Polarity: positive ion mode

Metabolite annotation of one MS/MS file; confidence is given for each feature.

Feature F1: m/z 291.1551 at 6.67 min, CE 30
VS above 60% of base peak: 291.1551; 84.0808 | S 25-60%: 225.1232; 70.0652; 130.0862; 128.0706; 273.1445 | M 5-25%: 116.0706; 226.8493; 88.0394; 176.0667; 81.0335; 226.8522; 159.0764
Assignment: Best ion formula, uncertain: C12H23N2O6+. Estimated probability 0.83.
Assigned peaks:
  m/z 291.1551 C12H23N2O6+ precursor
  m/z 273.1445 C12H21N2O5+
  m/z 225.1232 C11H17N2O3+
  m/z 159.0764 C6H11N2O3+
  m/z 130.0862 C6H12NO2+
  m/z 128.0706 C6H10NO2+
  m/z 116.0706 C5H10NO2+
  m/z 88.0394 C3H6NO2+
  m/z 84.0808 C5H10N+
  m/z 81.0335 C5H5O+
  m/z 70.0652 C4H8N+

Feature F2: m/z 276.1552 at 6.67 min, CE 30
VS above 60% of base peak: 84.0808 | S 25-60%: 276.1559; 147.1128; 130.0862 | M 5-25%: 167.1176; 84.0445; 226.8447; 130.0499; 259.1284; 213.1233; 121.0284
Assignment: [M+H]+ of C11H21N3O5; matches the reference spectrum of C(CCCC(N)C(=O)O)NC(=O)CCC(N)C(=O)O. Regioisomers cannot be ruled out by MS2. (Carboxylic acids and derivatives).
Assigned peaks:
  m/z 276.1559 C11H22N3O5+ precursor
  m/z 259.1284 C11H19N2O5+
  m/z 213.1233 C10H17N2O3+
  m/z 167.1176 C9H15N2O+
  m/z 147.1128 C6H15N2O2+ (*NCCCCC(N)C(=O)O)
  m/z 130.0862 C6H12NO2+ (*CCCCC(N)C(=O)O)
  m/z 130.0499 C5H8NO3+ (*C(=O)CCC(N)C(=O)O)
  m/z 84.0808 C5H10N+
  m/z 84.0445 C4H6NO+

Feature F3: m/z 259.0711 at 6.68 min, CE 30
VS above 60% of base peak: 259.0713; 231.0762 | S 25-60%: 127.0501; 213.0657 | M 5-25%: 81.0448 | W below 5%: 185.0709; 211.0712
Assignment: The ion is C13H11N2O4+. Estimated probability 0.99.
Assigned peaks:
  m/z 259.0713 C13H11N2O4+ precursor
  m/z 231.0762 C12H11N2O3+
  m/z 213.0657 C12H9N2O2+
  m/z 185.0709 C11H9N2O+
  m/z 127.0501 C5H7N2O2+
  m/z 81.0448 C4H5N2+

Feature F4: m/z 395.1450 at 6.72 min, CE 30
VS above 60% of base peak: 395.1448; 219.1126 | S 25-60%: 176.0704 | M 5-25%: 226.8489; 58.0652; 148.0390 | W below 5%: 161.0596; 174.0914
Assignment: Ion C18H23N2O8+, likely [M+H]+ of C18H22N2O8; structure open. Likely class: Organooxygen compounds. Estimated probability 0.96.
Assigned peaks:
  m/z 395.1448 C18H23N2O8+ precursor
  m/z 219.1126 C12H15N2O2+
  m/z 176.0704 C10H10NO2+
  m/z 174.0914 C11H12NO+
  m/z 161.0596 C10H9O2+
  m/z 148.0390 C8H6NO2+
  m/z 58.0652 C3H8N+

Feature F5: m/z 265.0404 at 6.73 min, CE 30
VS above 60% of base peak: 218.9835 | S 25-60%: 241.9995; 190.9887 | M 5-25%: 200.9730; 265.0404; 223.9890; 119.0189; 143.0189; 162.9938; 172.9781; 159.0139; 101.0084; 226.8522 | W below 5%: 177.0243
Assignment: No confident match or formula.

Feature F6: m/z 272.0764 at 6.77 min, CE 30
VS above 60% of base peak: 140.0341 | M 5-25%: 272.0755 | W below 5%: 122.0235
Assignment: Ion C11H14NO7+; neutral C11H13NO7, RDBE 6; structure open.
Assigned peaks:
  m/z 272.0755 C11H14NO7+ precursor
  m/z 140.0341 C6H6NO3+
  m/z 122.0235 C6H4NO2+

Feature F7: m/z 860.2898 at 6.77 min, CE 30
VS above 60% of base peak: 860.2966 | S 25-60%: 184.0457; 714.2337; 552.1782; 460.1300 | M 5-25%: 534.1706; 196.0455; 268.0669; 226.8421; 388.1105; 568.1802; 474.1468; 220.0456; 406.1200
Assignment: No annotation.

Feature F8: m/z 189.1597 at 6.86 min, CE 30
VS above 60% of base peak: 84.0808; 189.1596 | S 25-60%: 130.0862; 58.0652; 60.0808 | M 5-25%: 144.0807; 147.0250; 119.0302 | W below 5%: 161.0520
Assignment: The ion is C9H21N2O2+. Likely class: Carboxylic acids and derivatives. Estimated probability 1.00.
Assigned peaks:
  m/z 189.1596 C9H21N2O2+ precursor
  m/z 130.0862 C6H12NO2+
  m/z 84.0808 C5H10N+
  m/z 60.0808 C3H10N+
  m/z 58.0652 C3H8N+

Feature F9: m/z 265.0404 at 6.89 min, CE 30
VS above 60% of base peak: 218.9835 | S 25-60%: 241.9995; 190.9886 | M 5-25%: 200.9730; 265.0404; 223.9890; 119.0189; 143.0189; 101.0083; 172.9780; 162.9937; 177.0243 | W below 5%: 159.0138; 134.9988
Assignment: Unassigned.

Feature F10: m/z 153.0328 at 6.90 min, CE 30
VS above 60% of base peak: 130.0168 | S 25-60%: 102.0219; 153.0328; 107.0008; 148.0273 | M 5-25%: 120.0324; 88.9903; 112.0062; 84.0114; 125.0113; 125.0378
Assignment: Not annotated.

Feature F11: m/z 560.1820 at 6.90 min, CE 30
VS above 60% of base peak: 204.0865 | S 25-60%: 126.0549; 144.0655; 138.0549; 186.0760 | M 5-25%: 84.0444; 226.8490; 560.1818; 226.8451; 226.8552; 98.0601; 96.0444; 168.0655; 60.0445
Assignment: Ion C20H34NO17+, likely [M+H]+ of C20H33NO17; structure open. Likely class: Organooxygen compounds. Estimated probability 0.97.
Assigned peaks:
  m/z 560.1818 C20H34NO17+ precursor
  m/z 204.0865 C8H14NO5+
  m/z 186.0760 C8H12NO4+
  m/z 168.0655 C8H10NO3+
  m/z 144.0655 C6H10NO3+
  m/z 138.0549 C7H8NO2+
  m/z 126.0549 C6H8NO2+
  m/z 98.0601 C5H8NO+
  m/z 96.0444 C5H6NO+
  m/z 84.0444 C4H6NO+
  m/z 60.0445 C2H6NO+

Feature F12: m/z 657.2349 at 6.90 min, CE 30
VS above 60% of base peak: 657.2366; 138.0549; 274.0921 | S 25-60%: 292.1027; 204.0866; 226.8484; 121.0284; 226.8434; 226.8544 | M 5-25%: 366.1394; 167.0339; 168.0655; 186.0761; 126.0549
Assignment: The ion is C25H41N2O18+. Likely class: Organooxygen compounds. Estimated probability 1.00.
Assigned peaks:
  m/z 657.2366 C25H41N2O18+ precursor
  m/z 366.1394 C14H24NO10+
  m/z 292.1027 C11H18NO8+
  m/z 274.0921 C11H16NO7+
  m/z 204.0866 C8H14NO5+
  m/z 186.0761 C8H12NO4+
  m/z 168.0655 C8H10NO3+
  m/z 167.0339 C8H7O4+
  m/z 138.0549 C7H8NO2+
  m/z 126.0549 C6H8NO2+
  m/z 121.0284 C7H5O2+

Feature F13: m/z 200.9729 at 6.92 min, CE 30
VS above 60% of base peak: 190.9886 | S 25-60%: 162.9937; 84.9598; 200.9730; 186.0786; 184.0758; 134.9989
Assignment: Unassigned.

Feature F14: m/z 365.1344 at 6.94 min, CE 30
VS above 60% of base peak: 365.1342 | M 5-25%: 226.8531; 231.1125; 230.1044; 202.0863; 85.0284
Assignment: No confident match or formula.

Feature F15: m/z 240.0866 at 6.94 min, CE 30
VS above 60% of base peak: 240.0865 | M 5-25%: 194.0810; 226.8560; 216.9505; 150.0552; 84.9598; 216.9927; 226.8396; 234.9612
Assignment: Unknown.

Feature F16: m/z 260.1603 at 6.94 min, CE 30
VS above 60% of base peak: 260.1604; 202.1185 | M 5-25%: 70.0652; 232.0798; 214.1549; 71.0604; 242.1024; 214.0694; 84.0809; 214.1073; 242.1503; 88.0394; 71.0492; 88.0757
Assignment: Ion C11H22N3O4+, likely [M+H]+ of C11H21N3O4; structure open. Likely class: Carboxylic acids and derivatives. Estimated probability 0.86.
Assigned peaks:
  m/z 260.1604 C11H22N3O4+ precursor
  m/z 242.1503 C11H20N3O3+
  m/z 214.1549 C10H20N3O2+
  m/z 214.1073 C10H16NO4+
  m/z 202.1185 C8H16N3O3+
  m/z 88.0757 C4H10NO+
  m/z 88.0394 C3H6NO2+
  m/z 84.0809 C5H10N+
  m/z 71.0604 C3H7N2+
  m/z 71.0492 C4H7O+
  m/z 70.0652 C4H8N+

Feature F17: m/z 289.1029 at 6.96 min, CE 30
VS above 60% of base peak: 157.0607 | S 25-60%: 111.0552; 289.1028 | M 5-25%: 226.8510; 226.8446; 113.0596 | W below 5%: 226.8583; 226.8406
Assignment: Ion C11H17N2O7+, likely [M+H]+ of C11H16N2O7; structure open. Estimated probability 0.96.
Assigned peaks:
  m/z 289.1028 C11H17N2O7+ precursor
  m/z 157.0607 C6H9N2O3+
  m/z 111.0552 C5H7N2O+
Possible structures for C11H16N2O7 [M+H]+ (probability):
  O=C(O)C(O)Cc1cn(C2OC(CO)C(O)C2O)cn1 (in silico), p=10%
  not listed, p=90%

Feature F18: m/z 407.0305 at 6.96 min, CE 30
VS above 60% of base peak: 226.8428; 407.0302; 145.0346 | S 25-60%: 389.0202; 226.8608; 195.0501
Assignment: Not annotated.

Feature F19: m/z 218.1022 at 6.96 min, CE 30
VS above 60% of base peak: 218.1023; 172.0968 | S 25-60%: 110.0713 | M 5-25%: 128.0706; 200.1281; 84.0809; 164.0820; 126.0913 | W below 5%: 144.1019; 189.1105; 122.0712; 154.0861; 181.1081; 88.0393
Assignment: Ion C9H16NO5+, likely [M+H]+ of C9H15NO5; structure open. Likely class: Carboxylic acids and derivatives. Estimated probability 0.94.
Assigned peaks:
  m/z 218.1023 C9H16NO5+ precursor
  m/z 172.0968 C8H14NO3+
  m/z 154.0861 C8H12NO2+
  m/z 144.1019 C7H14NO2+
  m/z 128.0706 C6H10NO2+
  m/z 126.0913 C7H12NO+
  m/z 88.0393 C3H6NO2+
  m/z 84.0809 C5H10N+
Possible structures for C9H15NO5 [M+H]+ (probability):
  O=C(O)C(O)CCN1CCCC1C(=O)O (in silico), p=9%
  CC(O)(CN1CCCC1C(=O)O)C(=O)O (in silico), p=8%
  not listed, p=83%

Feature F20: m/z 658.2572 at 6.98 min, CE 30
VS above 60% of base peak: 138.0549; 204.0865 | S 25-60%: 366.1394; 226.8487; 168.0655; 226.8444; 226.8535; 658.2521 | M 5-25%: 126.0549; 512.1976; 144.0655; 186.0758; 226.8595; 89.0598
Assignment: Formula only (level 4): ion C26H44NO18+; adduct uncertain.
Assigned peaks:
  m/z 658.2521 C26H44NO18+ precursor
  m/z 512.1976 C20H34NO14+
  m/z 366.1394 C14H24NO10+
  m/z 204.0865 C8H14NO5+
  m/z 186.0758 C8H12NO4+
  m/z 168.0655 C8H10NO3+
  m/z 144.0655 C6H10NO3+
  m/z 138.0549 C7H8NO2+
  m/z 126.0549 C6H8NO2+
  m/z 89.0598 C4H9O2+
